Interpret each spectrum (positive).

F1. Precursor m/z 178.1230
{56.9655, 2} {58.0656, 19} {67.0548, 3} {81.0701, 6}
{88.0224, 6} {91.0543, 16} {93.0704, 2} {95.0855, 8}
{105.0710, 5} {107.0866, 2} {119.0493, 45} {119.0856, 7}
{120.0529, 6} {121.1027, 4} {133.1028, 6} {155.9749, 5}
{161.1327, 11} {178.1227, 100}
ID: Composition C11H16NO+; not identified further. Estimated probability 1.00. Observed at 4.7 min.
Structure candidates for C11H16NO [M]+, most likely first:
(2-formylphenyl)methyl-trimethylazanium, C[N+](C)(C)Cc1ccccc1C=O, p=16%
trimethyl(phenacyl)azanium, C[N+](C)(C)CC(=O)c1ccccc1, p=9%
(3-formylphenyl)methyl-trimethylazanium, C[N+](C)(C)Cc1cccc(C=O)c1, p=6%
other, p=69%
Fragment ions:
m/z 178.1227 C11H16NO+ precursor
m/z 119.0856 C9H11+ loss of C2H5NO
m/z 119.0493 C8H7O+ loss of C3H9N
m/z 107.0866 C8H11+ loss of C3H5NO
m/z 105.0710 C8H9+ loss of C3H7NO
m/z 95.0855 C7H11+ loss of C4H5NO
m/z 91.0543 C7H7+ loss of C4H9NO
m/z 81.0701 C6H9+ loss of C5H7NO
m/z 67.0548 C5H7+ loss of C6H9NO
m/z 58.0656 C3H8N+ loss of C8H8O

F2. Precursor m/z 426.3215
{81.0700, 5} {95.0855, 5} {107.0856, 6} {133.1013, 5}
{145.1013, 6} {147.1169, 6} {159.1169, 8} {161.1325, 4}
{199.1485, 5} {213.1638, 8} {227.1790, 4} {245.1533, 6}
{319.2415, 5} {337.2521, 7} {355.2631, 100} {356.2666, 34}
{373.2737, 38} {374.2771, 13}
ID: Putatively cholic acid (C24H40O5, [M+NH4]+): CC(CCC(=O)O)C1CCC2C3C(O)CC4CC(O)CCC4(C)C3CC(O)C12C. Belongs to Lipids and lipid-like molecules / Steroids and steroid derivatives. Observed at 4.7 min.
Fragment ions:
m/z 373.2737 C24H37O3+ loss of 2 H2O + NH3
m/z 355.2631 C24H35O2+ loss of H9NO3
m/z 337.2521 C24H33O+ loss of H11NO4
m/z 227.1790 C17H23+ loss of C7H21NO5
m/z 213.1638 C16H21+
m/z 199.1485 C15H19+
m/z 161.1325 C12H17+
m/z 159.1169 C12H15+
m/z 147.1169 C11H15+
m/z 145.1013 C11H13+
m/z 133.1013 C10H13+
m/z 107.0856 C8H11+
m/z 95.0855 C7H11+
m/z 81.0700 C6H9+

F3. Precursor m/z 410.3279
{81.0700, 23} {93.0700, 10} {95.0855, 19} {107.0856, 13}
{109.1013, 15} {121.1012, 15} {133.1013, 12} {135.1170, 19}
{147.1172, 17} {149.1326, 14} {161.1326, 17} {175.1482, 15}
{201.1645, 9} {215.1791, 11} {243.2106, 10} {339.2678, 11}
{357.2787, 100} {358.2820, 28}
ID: Tentative: ChenoDeoxyCholic acid (C24H40O4, [M+NH4]+), CC(CCC(=O)O)C1CCC2C3C(O)CC4CC(O)CCC4(C)C3CCC12C, or a close isomer. Ambiguous: Deoxycholic acid (CC(CCC(=O)O)C1CCC2C3CCC4CC(O)CCC4(C)C3CC(O)C12C) fits too. Belongs to Steroids and steroid derivatives. Observed at 4.7 min.
Fragment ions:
m/z 357.2787 C24H37O2+ loss of 2 H2O + NH3
m/z 339.2678 C24H35O+ loss of H9NO3
m/z 215.1791 C16H23+ loss of C8H21NO4
m/z 201.1645 C15H21+
m/z 175.1482 C13H19+
m/z 161.1326 C12H17+
m/z 149.1326 C11H17+
m/z 147.1172 C11H15+
m/z 135.1170 C10H15+
m/z 133.1013 C10H13+
m/z 121.1012 C9H13+
m/z 109.1013 C8H13+
m/z 107.0856 C8H11+
m/z 95.0855 C7H11+
m/z 93.0700 C7H9+
m/z 81.0700 C6H9+

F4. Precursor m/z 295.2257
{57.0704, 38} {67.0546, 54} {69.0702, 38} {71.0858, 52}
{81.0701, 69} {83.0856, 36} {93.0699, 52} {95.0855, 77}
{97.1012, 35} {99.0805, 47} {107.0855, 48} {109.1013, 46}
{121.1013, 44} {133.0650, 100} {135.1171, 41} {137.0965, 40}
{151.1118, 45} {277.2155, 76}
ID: C18H31O3+; most likely C18H30O3 as [M+H]+. No structure assigned. Estimated probability 0.88. Observed at 4.8 min.
Fragment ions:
m/z 277.2155 C18H29O2+ loss of H2O
m/z 151.1118 C10H15O+ loss of C8H16O2
m/z 137.0965 C9H13O+ loss of C9H18O2
m/z 135.1171 C10H15+ loss of C8H16O3
m/z 133.0650 C9H9O+ loss of C9H22O2
m/z 121.1013 C9H13+ loss of C9H18O3
m/z 109.1013 C8H13+ loss of C10H18O3
m/z 107.0855 C8H11+ loss of C10H20O3
m/z 99.0805 C6H11O+ loss of C12H20O2
m/z 97.1012 C7H13+ loss of C11H18O3
m/z 95.0855 C7H11+
m/z 93.0699 C7H9+
m/z 83.0856 C6H11+
m/z 81.0701 C6H9+
m/z 71.0858 C5H11+
m/z 69.0702 C5H9+
m/z 67.0546 C5H7+
m/z 57.0704 C4H9+

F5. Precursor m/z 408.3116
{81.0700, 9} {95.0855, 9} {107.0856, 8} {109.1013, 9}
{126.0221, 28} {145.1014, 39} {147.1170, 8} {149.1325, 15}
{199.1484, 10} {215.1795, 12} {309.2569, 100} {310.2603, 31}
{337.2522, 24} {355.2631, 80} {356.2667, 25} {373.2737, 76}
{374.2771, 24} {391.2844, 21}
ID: [M+NH4]+ of C24H38O4. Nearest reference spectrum 12-Ketolithocholic acid, C12(C)CCC(O)CC1CCC1C2CC(=O)C2(C)C(C(C)CCC(=O)O)CCC12; the fit is partial, so an isomer is as likely. Compound class: Lipids and lipid-like molecules / Steroids and steroid derivatives. Observed at 4.8 min.
Fragment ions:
m/z 391.2844 C24H39O4+ loss of NH3
m/z 373.2737 C24H37O3+ loss of H2O + NH3
m/z 355.2631 C24H35O2+ loss of 2 H2O + NH3
m/z 337.2522 C24H33O+ loss of H9NO3
m/z 309.2569 C23H33+ loss of CH9NO4
m/z 215.1795 C16H23+ loss of C8H19NO4
m/z 199.1484 C15H19+
m/z 149.1325 C11H17+
m/z 147.1170 C11H15+
m/z 145.1014 C11H13+
m/z 109.1013 C8H13+
m/z 107.0856 C8H11+
m/z 95.0855 C7H11+
m/z 81.0700 C6H9+

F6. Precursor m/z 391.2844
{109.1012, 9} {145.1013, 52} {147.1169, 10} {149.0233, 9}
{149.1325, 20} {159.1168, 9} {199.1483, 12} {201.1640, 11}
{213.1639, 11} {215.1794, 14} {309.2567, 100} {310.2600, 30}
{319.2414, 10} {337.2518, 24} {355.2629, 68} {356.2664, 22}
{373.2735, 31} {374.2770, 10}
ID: Neutral formula C24H38O4 ([M+H]+); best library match 12-Ketolithocholic acid, SMILES CC(CCC(=O)O)C1CCC2C3CCC4CC(O)CCC4(C)C3CC(=O)C12C. Compound class: Steroids and steroid derivatives. May be an in-source fragment of F5. Observed at 4.8 min.
Fragment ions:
m/z 373.2735 C24H37O3+ loss of H2O
m/z 355.2629 C24H35O2+ loss of 2 H2O
m/z 337.2518 C24H33O+ loss of 3 H2O
m/z 319.2414 C24H31+ loss of H8O4
m/z 309.2567 C23H33+ loss of CH6O4
m/z 215.1794 C16H23+ loss of C8H16O4
m/z 213.1639 C16H21+ loss of C8H18O4
m/z 201.1640 C15H21+ loss of C9H18O4
m/z 199.1483 C15H19+ loss of C9H20O4
m/z 159.1168 C12H15+
m/z 149.1325 C11H17+
m/z 147.1169 C11H15+
m/z 145.1013 C11H13+
m/z 109.1012 C8H13+

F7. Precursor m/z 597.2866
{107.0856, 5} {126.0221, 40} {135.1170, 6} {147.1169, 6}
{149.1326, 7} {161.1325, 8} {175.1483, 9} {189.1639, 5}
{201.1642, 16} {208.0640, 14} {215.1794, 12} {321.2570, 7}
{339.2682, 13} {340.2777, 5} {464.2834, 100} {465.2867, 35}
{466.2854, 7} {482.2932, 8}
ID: Taurochenodeoxycholic acid 3-sulfate, CC(CCC(=O)NCCS(=O)(=O)O)C1CCC2C3C(O)CC4CC(OS(=O)(=O)O)CCC4(C)C3CCC12C or a close isomer (C26H45NO9S2, [M+NH4]+). Likely class: Steroids and steroid derivatives. Estimated probability 0.91. Observed at 4.8 min.
Structure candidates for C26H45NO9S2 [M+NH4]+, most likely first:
Taurochenodeoxycholic acid 3-sulfate, CC(CCC(=O)NCCS(=O)(=O)O)C1CCC2C3C(O)CC4CC(OS(=O)(=O)O)CCC4(C)C3CCC12C, p=38%
Taurochenodeoxycholic acid 7-sulfate, CC(CCC(=O)NCCS(=O)(=O)O)C1CCC2C3C(OS(=O)(=O)O)CC4CC(O)CCC4(C)C3CCC12C, p=12%
taurodeoxycholic acid 3-sulfate, CC(CCC(=O)NCCS(=O)(=O)O)C1CCC2C3CCC4CC(OS(=O)(=O)O)CCC4(C)C3CC(O)C12C, p=9%
other, p=41%
Fragment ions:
m/z 464.2834 C22H42NO9+ loss of C4H7NS2
m/z 339.2682 C24H35O+
m/z 215.1794 C16H23+
m/z 208.0640 C7H14NO4S+
m/z 201.1642 C15H21+
m/z 189.1639 C14H21+
m/z 175.1483 C13H19+
m/z 161.1325 C12H17+
m/z 149.1326 C11H17+
m/z 147.1169 C11H15+
m/z 135.1170 C10H15+
m/z 126.0221 C2H8NO3S+
m/z 107.0856 C8H11+

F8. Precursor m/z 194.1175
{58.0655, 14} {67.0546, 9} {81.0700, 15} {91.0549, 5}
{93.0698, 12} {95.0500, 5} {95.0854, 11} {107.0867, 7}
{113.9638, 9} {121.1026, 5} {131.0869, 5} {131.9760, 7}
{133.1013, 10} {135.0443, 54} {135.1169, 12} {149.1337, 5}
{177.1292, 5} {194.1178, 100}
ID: Composition C11H16NO2+; not identified further. Estimated probability 1.00. Observed at 4.9 min.
Structure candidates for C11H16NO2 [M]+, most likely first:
(4-carboxyphenyl)methyl-trimethylazanium, C[N+](C)(C)Cc1ccc(C(=O)O)cc1, p=30%
other, p=70%
Fragment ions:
m/z 194.1178 C11H16NO2+ precursor
m/z 135.1169 C10H15+ loss of CHNO2
m/z 135.0443 C8H7O2+ loss of C3H9N
m/z 133.1013 C10H13+ loss of CH3NO2
m/z 107.0867 C8H11+ loss of C3H5NO2
m/z 95.0854 C7H11+ loss of C4H5NO2
m/z 95.0500 C6H7O+ loss of C5H9NO
m/z 93.0698 C7H9+ loss of C4H7NO2
m/z 91.0549 C7H7+ loss of C4H9NO2
m/z 81.0700 C6H9+ loss of C5H7NO2
m/z 67.0546 C5H7+ loss of C6H9NO2
m/z 58.0655 C3H8N+ loss of C8H8O2

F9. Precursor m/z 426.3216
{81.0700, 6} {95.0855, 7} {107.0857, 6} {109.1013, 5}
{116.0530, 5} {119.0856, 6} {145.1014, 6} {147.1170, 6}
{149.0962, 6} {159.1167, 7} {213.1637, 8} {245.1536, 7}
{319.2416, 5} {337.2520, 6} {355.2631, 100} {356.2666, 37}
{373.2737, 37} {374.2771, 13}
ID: [M+NH4]+ of cholic acid (C24H40O5); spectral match. OC1CC2C(C(O)CC3CC(O)CCC32C)C2CCC(C(C)CCC(=O)O)C12C. (Lipids and lipid-like molecules / Steroids and steroid derivatives). Observed at 4.9 min.
Fragment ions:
m/z 373.2737 C24H37O3+ loss of 2 H2O + NH3
m/z 355.2631 C24H35O2+ loss of H9NO3
m/z 337.2520 C24H33O+ loss of H11NO4
m/z 213.1637 C16H21+
m/z 159.1167 C12H15+
m/z 147.1170 C11H15+
m/z 145.1014 C11H13+
m/z 119.0856 C9H11+
m/z 107.0857 C8H11+
m/z 95.0855 C7H11+
m/z 81.0700 C6H9+

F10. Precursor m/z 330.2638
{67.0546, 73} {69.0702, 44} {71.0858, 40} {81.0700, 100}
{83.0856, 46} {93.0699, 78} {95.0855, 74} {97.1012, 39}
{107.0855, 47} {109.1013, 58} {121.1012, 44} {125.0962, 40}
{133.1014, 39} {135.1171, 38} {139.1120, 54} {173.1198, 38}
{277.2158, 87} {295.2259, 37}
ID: Composition C18H36NO4+; not identified further. Estimated probability 1.00. Observed at 4.9 min.
Fragment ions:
m/z 295.2259 C18H31O3+ loss of H2O + NH3
m/z 277.2158 C18H29O2+ loss of 2 H2O + NH3
m/z 173.1198 C12H15N+•
m/z 139.1120 C9H15O+ loss of C9H21NO3
m/z 135.1171 C10H15+ loss of C8H21NO4
m/z 133.1014 C10H13+ loss of C8H23NO4
m/z 125.0962 C8H13O+
m/z 121.1012 C9H13+
m/z 109.1013 C8H13+
m/z 107.0855 C8H11+
m/z 97.1012 C7H13+
m/z 95.0855 C7H11+
m/z 93.0699 C7H9+
m/z 83.0856 C6H11+
m/z 81.0700 C6H9+
m/z 71.0858 C5H11+
m/z 69.0702 C5H9+
m/z 67.0546 C5H7+

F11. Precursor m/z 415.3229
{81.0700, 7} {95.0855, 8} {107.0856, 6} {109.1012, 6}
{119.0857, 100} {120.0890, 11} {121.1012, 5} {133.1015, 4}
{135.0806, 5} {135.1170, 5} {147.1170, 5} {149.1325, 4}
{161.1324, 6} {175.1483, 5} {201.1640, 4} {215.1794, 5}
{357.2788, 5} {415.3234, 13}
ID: Composition C27H43O3+; not identified further. Likely class: Steroids and steroid derivatives. Estimated probability 1.00. Observed at 5.0 min.
Fragment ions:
m/z 415.3234 C27H43O3+ precursor
m/z 357.2788 C24H37O2+ loss of C3H6O
m/z 215.1794 C16H23+
m/z 201.1640 C15H21+
m/z 175.1483 C13H19+
m/z 161.1324 C12H17+
m/z 149.1325 C11H17+
m/z 147.1170 C11H15+
m/z 135.1170 C10H15+
m/z 135.0806 C9H11O+
m/z 121.1012 C9H13+
m/z 119.0857 C9H11+
m/z 109.1012 C8H13+
m/z 107.0856 C8H11+
m/z 95.0855 C7H11+
m/z 81.0700 C6H9+

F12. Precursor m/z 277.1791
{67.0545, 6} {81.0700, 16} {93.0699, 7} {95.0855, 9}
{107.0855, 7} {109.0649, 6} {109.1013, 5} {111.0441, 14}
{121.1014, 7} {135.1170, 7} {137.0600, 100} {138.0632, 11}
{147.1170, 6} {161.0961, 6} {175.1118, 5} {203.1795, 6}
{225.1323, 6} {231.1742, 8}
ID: Composition C17H25O3+; not identified further. Estimated probability 1.00. Observed at 5.0 min.
Fragment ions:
m/z 231.1742 C16H23O+ loss of CH2O2
m/z 203.1795 C15H23+ loss of C2H2O3
m/z 175.1118 C12H15O+ loss of C5H10O2
m/z 161.0961 C11H13O+ loss of C6H12O2
m/z 147.1170 C11H15+ loss of C6H10O3
m/z 137.0600 C8H9O2+ loss of C9H16O
m/z 135.1170 C10H15+ loss of C7H10O3
m/z 121.1014 C9H13+ loss of C8H12O3
m/z 111.0441 C6H7O2+ loss of C11H18O
m/z 109.1013 C8H13+ loss of C9H12O3
m/z 109.0649 C7H9O+ loss of C10H16O2
m/z 107.0855 C8H11+ loss of C9H14O3
m/z 95.0855 C7H11+ loss of C10H14O3
m/z 93.0699 C7H9+ loss of C10H16O3
m/z 81.0700 C6H9+ loss of C11H16O3
m/z 67.0545 C5H7+

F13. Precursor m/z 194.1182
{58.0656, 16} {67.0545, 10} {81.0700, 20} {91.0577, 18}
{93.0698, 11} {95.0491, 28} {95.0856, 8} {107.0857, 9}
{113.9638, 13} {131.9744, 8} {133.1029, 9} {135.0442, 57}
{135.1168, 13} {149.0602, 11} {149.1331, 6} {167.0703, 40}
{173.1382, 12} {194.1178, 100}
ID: Composition C11H16NO2+; not identified further. Estimated probability 0.94. Observed at 5.1 min.
Fragment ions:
m/z 194.1178 C11H16NO2+ precursor
m/z 149.0602 C9H9O2+ loss of C2H7N
m/z 135.1168 C10H15+ loss of CHNO2
m/z 135.0442 C8H7O2+ loss of C3H9N
m/z 107.0857 C8H11+ loss of C3H5NO2
m/z 95.0856 C7H11+ loss of C4H5NO2
m/z 95.0491 C6H7O+ loss of C5H9NO
m/z 93.0698 C7H9+ loss of C4H7NO2
m/z 81.0700 C6H9+ loss of C5H7NO2
m/z 67.0545 C5H7+ loss of C6H9NO2
m/z 58.0656 C3H8N+ loss of C8H8O2

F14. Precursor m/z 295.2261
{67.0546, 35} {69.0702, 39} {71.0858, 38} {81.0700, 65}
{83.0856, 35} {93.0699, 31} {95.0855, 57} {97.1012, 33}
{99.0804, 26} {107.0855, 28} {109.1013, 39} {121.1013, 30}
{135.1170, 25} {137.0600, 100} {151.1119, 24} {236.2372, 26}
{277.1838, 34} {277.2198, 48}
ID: Composition C18H31O3+; not identified further. Estimated probability 1.00. Observed at 5.1 min.
Fragment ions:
m/z 151.1119 C10H15O+ loss of C8H16O2
m/z 137.0600 C8H9O2+ loss of C10H22O
m/z 135.1170 C10H15+ loss of C8H16O3
m/z 121.1013 C9H13+ loss of C9H18O3
m/z 109.1013 C8H13+ loss of C10H18O3
m/z 107.0855 C8H11+ loss of C10H20O3
m/z 99.0804 C6H11O+ loss of C12H20O2
m/z 97.1012 C7H13+ loss of C11H18O3
m/z 95.0855 C7H11+
m/z 93.0699 C7H9+
m/z 83.0856 C6H11+
m/z 81.0700 C6H9+
m/z 71.0858 C5H11+
m/z 69.0702 C5H9+
m/z 67.0546 C5H7+

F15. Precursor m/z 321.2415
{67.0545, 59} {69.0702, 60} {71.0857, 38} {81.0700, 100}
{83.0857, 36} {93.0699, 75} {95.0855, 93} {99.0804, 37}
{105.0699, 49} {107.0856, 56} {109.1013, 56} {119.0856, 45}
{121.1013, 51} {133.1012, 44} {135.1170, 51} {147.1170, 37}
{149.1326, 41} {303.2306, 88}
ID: C20H33O3+; most likely C20H32O3 as [M+H]+. No structure assigned. Estimated probability 0.82. Observed at 5.1 min.
Fragment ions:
m/z 303.2306 C20H31O2+ loss of H2O
m/z 149.1326 C11H17+ loss of C9H16O3
m/z 147.1170 C11H15+ loss of C9H18O3
m/z 135.1170 C10H15+ loss of C10H18O3
m/z 133.1012 C10H13+ loss of C10H20O3
m/z 121.1013 C9H13+
m/z 119.0856 C9H11+
m/z 109.1013 C8H13+
m/z 107.0856 C8H11+
m/z 105.0699 C8H9+
m/z 99.0804 C6H11O+
m/z 95.0855 C7H11+
m/z 93.0699 C7H9+
m/z 83.0857 C6H11+
m/z 81.0700 C6H9+
m/z 71.0857 C5H11+
m/z 69.0702 C5H9+
m/z 67.0545 C5H7+

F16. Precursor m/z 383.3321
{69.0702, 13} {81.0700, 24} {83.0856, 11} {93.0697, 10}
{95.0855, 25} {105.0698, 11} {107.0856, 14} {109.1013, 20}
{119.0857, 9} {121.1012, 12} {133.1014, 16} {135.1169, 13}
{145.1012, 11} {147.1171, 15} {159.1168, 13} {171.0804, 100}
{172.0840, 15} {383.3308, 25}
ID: Composition C27H43O+; not identified further. Likely class: Steroids and steroid derivatives. Estimated probability 1.00. Observed at 5.2 min.
Fragment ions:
m/z 383.3308 C27H43O+ precursor
m/z 171.0804 C12H11O+
m/z 159.1168 C12H15+
m/z 147.1171 C11H15+
m/z 145.1012 C11H13+
m/z 135.1169 C10H15+
m/z 133.1014 C10H13+
m/z 121.1012 C9H13+
m/z 119.0857 C9H11+
m/z 109.1013 C8H13+
m/z 107.0856 C8H11+
m/z 105.0698 C8H9+
m/z 95.0855 C7H11+
m/z 93.0697 C7H9+
m/z 83.0856 C6H11+
m/z 81.0700 C6H9+
m/z 69.0702 C5H9+

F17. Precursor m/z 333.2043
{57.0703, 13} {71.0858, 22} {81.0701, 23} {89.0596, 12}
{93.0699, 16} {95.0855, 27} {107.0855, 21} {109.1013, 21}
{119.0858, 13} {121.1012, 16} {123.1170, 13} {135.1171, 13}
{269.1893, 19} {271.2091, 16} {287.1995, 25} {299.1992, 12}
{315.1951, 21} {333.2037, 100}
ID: Composition C20H29O4+; not identified further. Estimated probability 1.00. Observed at 5.2 min.
Fragment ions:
m/z 333.2037 C20H29O4+ precursor
m/z 315.1951 C20H27O3+ loss of H2O
m/z 287.1995 C19H27O2+ loss of CH2O2
m/z 269.1893 C19H25O+ loss of CH2O2 + H2O
m/z 135.1171 C10H15+ loss of C10H14O4
m/z 123.1170 C9H15+
m/z 121.1012 C9H13+
m/z 119.0858 C9H11+
m/z 109.1013 C8H13+
m/z 107.0855 C8H11+
m/z 95.0855 C7H11+
m/z 93.0699 C7H9+
m/z 81.0701 C6H9+
m/z 71.0858 C5H11+
m/z 57.0703 C4H9+

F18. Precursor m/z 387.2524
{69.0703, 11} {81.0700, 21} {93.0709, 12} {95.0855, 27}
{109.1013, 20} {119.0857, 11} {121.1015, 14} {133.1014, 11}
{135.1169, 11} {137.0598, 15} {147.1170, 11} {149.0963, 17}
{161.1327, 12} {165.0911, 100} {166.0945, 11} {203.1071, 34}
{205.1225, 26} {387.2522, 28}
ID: Composition C24H35O4+; not identified further. Likely class: Prenol lipids. Estimated probability 1.00. Observed at 5.2 min.
Fragment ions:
m/z 387.2522 C24H35O4+ precursor
m/z 205.1225 C13H17O2+ loss of C11H18O2
m/z 203.1071 C13H15O2+ loss of C11H20O2
m/z 165.0911 C10H13O2+
m/z 161.1327 C12H17+
m/z 149.0963 C10H13O+
m/z 147.1170 C11H15+
m/z 137.0598 C8H9O2+
m/z 135.1169 C10H15+
m/z 133.1014 C10H13+
m/z 121.1015 C9H13+
m/z 119.0857 C9H11+
m/z 109.1013 C8H13+
m/z 95.0855 C7H11+
m/z 93.0709 C7H9+
m/z 81.0700 C6H9+
m/z 69.0703 C5H9+

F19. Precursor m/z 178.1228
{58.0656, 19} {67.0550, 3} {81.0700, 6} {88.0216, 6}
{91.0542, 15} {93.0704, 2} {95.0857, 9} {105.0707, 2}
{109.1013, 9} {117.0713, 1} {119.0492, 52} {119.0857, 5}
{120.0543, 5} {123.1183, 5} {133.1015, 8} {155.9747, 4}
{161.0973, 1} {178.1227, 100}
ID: Composition C11H16NO+; not identified further. Estimated probability 1.00. Observed at 5.2 min.
Structure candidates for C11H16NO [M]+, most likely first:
(2-formylphenyl)methyl-trimethylazanium, C[N+](C)(C)Cc1ccccc1C=O, p=16%
trimethyl(phenacyl)azanium, C[N+](C)(C)CC(=O)c1ccccc1, p=9%
(3-formylphenyl)methyl-trimethylazanium, C[N+](C)(C)Cc1cccc(C=O)c1, p=6%
other, p=69%
Fragment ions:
m/z 178.1227 C11H16NO+ precursor
m/z 133.1015 C10H13+ loss of CH3NO
m/z 119.0857 C9H11+ loss of C2H5NO
m/z 119.0492 C8H7O+ loss of C3H9N
m/z 109.1013 C8H13+ loss of C3H3NO
m/z 105.0707 C8H9+ loss of C3H7NO
m/z 95.0857 C7H11+ loss of C4H5NO
m/z 91.0542 C7H7+ loss of C4H9NO
m/z 81.0700 C6H9+ loss of C5H7NO
m/z 67.0550 C5H7+ loss of C6H9NO
m/z 58.0656 C3H8N+ loss of C8H8O

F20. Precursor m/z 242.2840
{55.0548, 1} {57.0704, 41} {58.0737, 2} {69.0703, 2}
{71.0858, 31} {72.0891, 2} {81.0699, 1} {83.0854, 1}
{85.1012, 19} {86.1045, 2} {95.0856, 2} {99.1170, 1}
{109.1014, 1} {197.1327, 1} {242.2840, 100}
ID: Composition C16H36N+; not identified further. Likely class: Organonitrogen compounds. Estimated probability 1.00. Observed at 5.3 min.
Fragment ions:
m/z 242.2840 C16H36N+ precursor
m/z 85.1012 C6H13+ loss of C10H23N
m/z 71.0858 C5H11+ loss of C11H25N
m/z 69.0703 C5H9+ loss of C11H27N
m/z 57.0704 C4H9+ loss of C12H27N

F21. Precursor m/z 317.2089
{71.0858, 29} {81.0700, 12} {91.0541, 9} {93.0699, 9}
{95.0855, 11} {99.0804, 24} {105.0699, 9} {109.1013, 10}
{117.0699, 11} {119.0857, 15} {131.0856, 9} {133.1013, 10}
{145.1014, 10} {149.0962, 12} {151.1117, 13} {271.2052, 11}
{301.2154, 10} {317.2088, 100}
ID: C18H30NaO3+; most likely C18H30O3 as [M+Na]+. No structure assigned. Estimated probability 0.76. Observed at 5.3 min.
Fragment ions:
m/z 317.2088 C18H30NaO3+ precursor
m/z 271.2052 C17H28NaO+ loss of CH2O2
m/z 151.1117 C10H15O+ loss of C8H15NaO2
m/z 149.0962 C10H13O+ loss of C8H17NaO2
m/z 145.1014 C11H13+ loss of C7H17NaO3
m/z 133.1013 C10H13+ loss of C8H17NaO3
m/z 131.0856 C10H11+ loss of C8H19NaO3
m/z 119.0857 C9H11+ loss of C9H19NaO3
m/z 117.0699 C9H9+
m/z 109.1013 C8H13+
m/z 105.0699 C8H9+
m/z 99.0804 C6H11O+
m/z 95.0855 C7H11+
m/z 93.0699 C7H9+
m/z 91.0541 C7H7+
m/z 81.0700 C6H9+
m/z 71.0858 C5H11+

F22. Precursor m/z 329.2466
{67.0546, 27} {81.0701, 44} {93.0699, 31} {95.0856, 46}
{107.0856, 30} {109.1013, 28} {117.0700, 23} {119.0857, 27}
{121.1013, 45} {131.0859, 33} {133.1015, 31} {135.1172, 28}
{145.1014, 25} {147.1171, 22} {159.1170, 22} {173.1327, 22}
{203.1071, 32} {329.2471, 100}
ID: Composition C22H33O2+; not identified further. Estimated probability 1.00. Observed at 5.4 min.
Fragment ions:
m/z 329.2471 C22H33O2+ precursor
m/z 203.1071 C13H15O2+ loss of C9H18
m/z 173.1327 C13H17+ loss of C9H16O2
m/z 159.1170 C12H15+ loss of C10H18O2
m/z 147.1171 C11H15+ loss of C11H18O2
m/z 145.1014 C11H13+ loss of C11H20O2
m/z 135.1172 C10H15+ loss of C12H18O2
m/z 133.1015 C10H13+ loss of C12H20O2
m/z 131.0859 C10H11+ loss of C12H22O2
m/z 121.1013 C9H13+
m/z 119.0857 C9H11+
m/z 117.0700 C9H9+
m/z 109.1013 C8H13+
m/z 107.0856 C8H11+
m/z 95.0856 C7H11+
m/z 93.0699 C7H9+
m/z 81.0701 C6H9+
m/z 67.0546 C5H7+

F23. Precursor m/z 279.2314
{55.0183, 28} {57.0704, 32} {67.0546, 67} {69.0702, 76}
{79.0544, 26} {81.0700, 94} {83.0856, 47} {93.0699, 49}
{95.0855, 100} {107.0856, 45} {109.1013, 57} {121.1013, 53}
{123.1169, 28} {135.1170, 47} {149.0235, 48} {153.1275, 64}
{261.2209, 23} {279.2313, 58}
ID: Composition C18H31O2+; not identified further. Likely class: Fatty Acyls. Estimated probability 1.00. Observed at 5.4 min.
Fragment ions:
m/z 279.2313 C18H31O2+ precursor
m/z 261.2209 C18H29O+ loss of H2O
m/z 153.1275 C10H17O+ loss of C8H14O
m/z 135.1170 C10H15+ loss of C8H16O2
m/z 123.1169 C9H15+ loss of C9H16O2
m/z 121.1013 C9H13+ loss of C9H18O2
m/z 109.1013 C8H13+ loss of C10H18O2
m/z 107.0856 C8H11+ loss of C10H20O2
m/z 95.0855 C7H11+ loss of C11H20O2
m/z 93.0699 C7H9+ loss of C11H22O2
m/z 83.0856 C6H11+ loss of C12H20O2
m/z 81.0700 C6H9+ loss of C12H22O2
m/z 79.0544 C6H7+
m/z 69.0702 C5H9+
m/z 67.0546 C5H7+
m/z 57.0704 C4H9+
m/z 55.0183 C3H3O+

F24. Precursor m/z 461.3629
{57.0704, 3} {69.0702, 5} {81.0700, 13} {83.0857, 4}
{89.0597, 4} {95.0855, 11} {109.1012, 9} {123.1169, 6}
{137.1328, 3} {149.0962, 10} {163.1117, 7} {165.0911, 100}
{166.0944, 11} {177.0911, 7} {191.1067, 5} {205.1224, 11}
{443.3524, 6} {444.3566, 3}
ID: Composition C29H49O4+; not identified further. Likely class: Prenol lipids. Estimated probability 1.00. Observed at 5.5 min.
Fragment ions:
m/z 443.3524 C29H47O3+ loss of H2O
m/z 205.1224 C13H17O2+
m/z 191.1067 C12H15O2+
m/z 177.0911 C11H13O2+
m/z 165.0911 C10H13O2+
m/z 163.1117 C11H15O+
m/z 149.0962 C10H13O+
m/z 123.1169 C9H15+
m/z 109.1012 C8H13+
m/z 95.0855 C7H11+
m/z 81.0700 C6H9+
m/z 69.0702 C5H9+

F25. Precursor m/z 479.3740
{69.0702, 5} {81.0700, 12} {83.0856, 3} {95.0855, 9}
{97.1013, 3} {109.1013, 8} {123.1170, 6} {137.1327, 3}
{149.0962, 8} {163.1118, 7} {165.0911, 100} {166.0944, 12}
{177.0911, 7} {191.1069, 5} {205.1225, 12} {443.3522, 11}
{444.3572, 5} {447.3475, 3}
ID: C29H51O5+; most likely C29H50O5 as [M+H]+. No structure assigned. Likely class: Prenol lipids. Estimated probability 0.96. Observed at 5.5 min.
Structure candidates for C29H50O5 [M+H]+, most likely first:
Cc1c(C)c2c(c(C)c1O)CCC(C)(CCCC(C)CCCC(C)(O)CCC(O)C(C)(C)O)O2, p=30%
Cc1c(C)c2c(c(C)c1O)CCC(C)(CCCC(CO)CCCC(CO)CCCC(C)CO)O2, p=12%
CCC(O)C(O)CCC(C)(O)CCCC(C)CCCC1(C)CCc2c(C)c(O)c(C)c(C)c2O1, p=6%
other, p=52%
Fragment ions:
m/z 443.3522 C29H47O3+ loss of 2 H2O
m/z 205.1225 C13H17O2+
m/z 191.1069 C12H15O2+
m/z 177.0911 C11H13O2+
m/z 165.0911 C10H13O2+
m/z 163.1118 C11H15O+
m/z 149.0962 C10H13O+
m/z 123.1170 C9H15+
m/z 109.1013 C8H13+
m/z 95.0855 C7H11+
m/z 81.0700 C6H9+
m/z 69.0702 C5H9+

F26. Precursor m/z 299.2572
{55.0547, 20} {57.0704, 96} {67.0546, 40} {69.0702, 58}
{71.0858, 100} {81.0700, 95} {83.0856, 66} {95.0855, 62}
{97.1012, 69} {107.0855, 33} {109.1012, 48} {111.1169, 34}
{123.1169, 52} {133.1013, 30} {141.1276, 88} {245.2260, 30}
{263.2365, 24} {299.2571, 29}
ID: Composition C18H35O3+; not identified further. Likely class: Fatty Acyls. Estimated probability 1.00. Observed at 5.5 min.
Fragment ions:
m/z 299.2571 C18H35O3+ precursor
m/z 263.2365 C18H31O+ loss of 2 H2O
m/z 245.2260 C18H29+ loss of 3 H2O
m/z 141.1276 C9H17O+ loss of C9H18O2
m/z 133.1013 C10H13+ loss of C8H22O3
m/z 123.1169 C9H15+ loss of C9H20O3
m/z 111.1169 C8H15+ loss of C10H20O3
m/z 109.1012 C8H13+ loss of C10H22O3
m/z 107.0855 C8H11+ loss of C10H24O3
m/z 97.1012 C7H13+
m/z 95.0855 C7H11+
m/z 83.0856 C6H11+
m/z 81.0700 C6H9+
m/z 71.0858 C5H11+
m/z 69.0702 C5H9+
m/z 67.0546 C5H7+
m/z 57.0704 C4H9+
m/z 55.0547 C4H7+

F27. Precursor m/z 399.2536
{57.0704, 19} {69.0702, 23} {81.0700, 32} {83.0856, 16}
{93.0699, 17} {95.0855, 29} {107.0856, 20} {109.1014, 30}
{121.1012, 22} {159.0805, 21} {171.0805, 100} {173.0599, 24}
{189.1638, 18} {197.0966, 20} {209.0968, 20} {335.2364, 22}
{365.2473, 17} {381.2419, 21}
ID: Best ion formula, uncertain: C25H35O4+. Estimated probability 0.84. Observed at 5.5 min.
Fragment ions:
m/z 381.2419 C25H33O3+ loss of H2O
m/z 335.2364 C24H31O+ loss of CH2O2 + H2O
m/z 209.0968 C15H13O+ loss of C10H22O3
m/z 197.0966 C14H13O+
m/z 189.1638 C14H21+
m/z 173.0599 C11H9O2+
m/z 171.0805 C12H11O+
m/z 159.0805 C11H11O+
m/z 121.1012 C9H13+
m/z 109.1014 C8H13+
m/z 107.0856 C8H11+
m/z 95.0855 C7H11+
m/z 93.0699 C7H9+
m/z 83.0856 C6H11+
m/z 81.0700 C6H9+
m/z 69.0702 C5H9+
m/z 57.0704 C4H9+

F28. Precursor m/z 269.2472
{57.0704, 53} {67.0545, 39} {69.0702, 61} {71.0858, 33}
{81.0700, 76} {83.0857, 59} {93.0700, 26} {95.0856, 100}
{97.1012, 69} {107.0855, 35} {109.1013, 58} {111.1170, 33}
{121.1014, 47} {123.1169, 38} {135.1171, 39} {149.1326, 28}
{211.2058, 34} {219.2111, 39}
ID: Composition C17H33O2+; not identified further. Estimated probability 1.00. Observed at 5.6 min.
Fragment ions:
m/z 219.2111 C16H27+ loss of CH6O2
m/z 211.2058 C14H27O+ loss of C3H6O
m/z 135.1171 C10H15+ loss of C7H18O2
m/z 123.1169 C9H15+ loss of C8H18O2
m/z 121.1014 C9H13+ loss of C8H20O2
m/z 111.1170 C8H15+ loss of C9H18O2
m/z 109.1013 C8H13+ loss of C9H20O2
m/z 107.0855 C8H11+ loss of C9H22O2
m/z 97.1012 C7H13+ loss of C10H20O2
m/z 95.0856 C7H11+ loss of C10H22O2
m/z 93.0700 C7H9+ loss of C10H24O2
m/z 83.0857 C6H11+ loss of C11H22O2
m/z 81.0700 C6H9+ loss of C11H24O2
m/z 71.0858 C5H11+ loss of C12H22O2
m/z 69.0702 C5H9+
m/z 67.0545 C5H7+
m/z 57.0704 C4H9+

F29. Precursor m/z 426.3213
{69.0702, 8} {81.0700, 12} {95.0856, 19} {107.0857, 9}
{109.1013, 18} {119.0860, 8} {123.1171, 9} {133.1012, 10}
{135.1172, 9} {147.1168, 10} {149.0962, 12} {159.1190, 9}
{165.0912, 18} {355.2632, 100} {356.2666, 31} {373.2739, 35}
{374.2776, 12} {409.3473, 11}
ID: cholic acid, CC(CCC(=O)O)C1CCC2C3C(O)CC4CC(O)CCC4(C)C3CC(O)C12C or a close isomer (C24H40O5, [M+NH4]+). Likely class: Steroids and steroid derivatives. Estimated probability 0.95. Observed at 5.6 min.
Structure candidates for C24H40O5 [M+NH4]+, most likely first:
cholic acid, CC(CCC(=O)O)C1CCC2C3C(O)CC4CC(O)CCC4(C)C3CC(O)C12C, p=44%
Muricholic acid, CC(CCC(=O)O)C1CCC2C3C(O)C(O)C4CC(O)CCC4(C)C3CCC12C, p=10%
CC(CCC(=O)O)C1C(O)CC2C3C(O)CC4CCCCC4(C)C3CC(O)C21C, p=7%
CC(CCC(=O)O)C1CC(O)C2C3CCC4CC(O)CCC4(C)C3C(O)CC12C, p=5%
1,3,12-Trihydroxycholan-24-oic acid, CC(CCC(=O)O)C1CCC2C3CCC4CC(O)CC(O)C4(C)C3CC(O)C12C, p=4%
other, p=30%
Fragment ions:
m/z 373.2739 C24H37O3+ loss of 2 H2O + NH3
m/z 355.2632 C24H35O2+ loss of H9NO3
m/z 165.0912 C10H13O2+
m/z 149.0962 C10H13O+
m/z 147.1168 C11H15+
m/z 135.1172 C10H15+
m/z 133.1012 C10H13+
m/z 123.1171 C9H15+
m/z 119.0860 C9H11+
m/z 109.1013 C8H13+
m/z 107.0857 C8H11+
m/z 95.0856 C7H11+
m/z 81.0700 C6H9+
m/z 69.0702 C5H9+

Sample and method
Organism or sample type: Mus musculus
Acquired on: Q-Exactive
Preparation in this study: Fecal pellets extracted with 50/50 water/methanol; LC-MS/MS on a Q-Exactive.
This injection: cage: 10; medium: high-fat diet; time: collection 2; material: feces; setting: In chamber; treatment: intermittent hypoxia (IHH); latitude and longitude as deposited: 32.84 N, 117.26 W; dose: 4 weeks; extract: 50/50 water/methanol; genotype: LDLR knockout
Dataset: Mouse Fecal Metabolites
Accession: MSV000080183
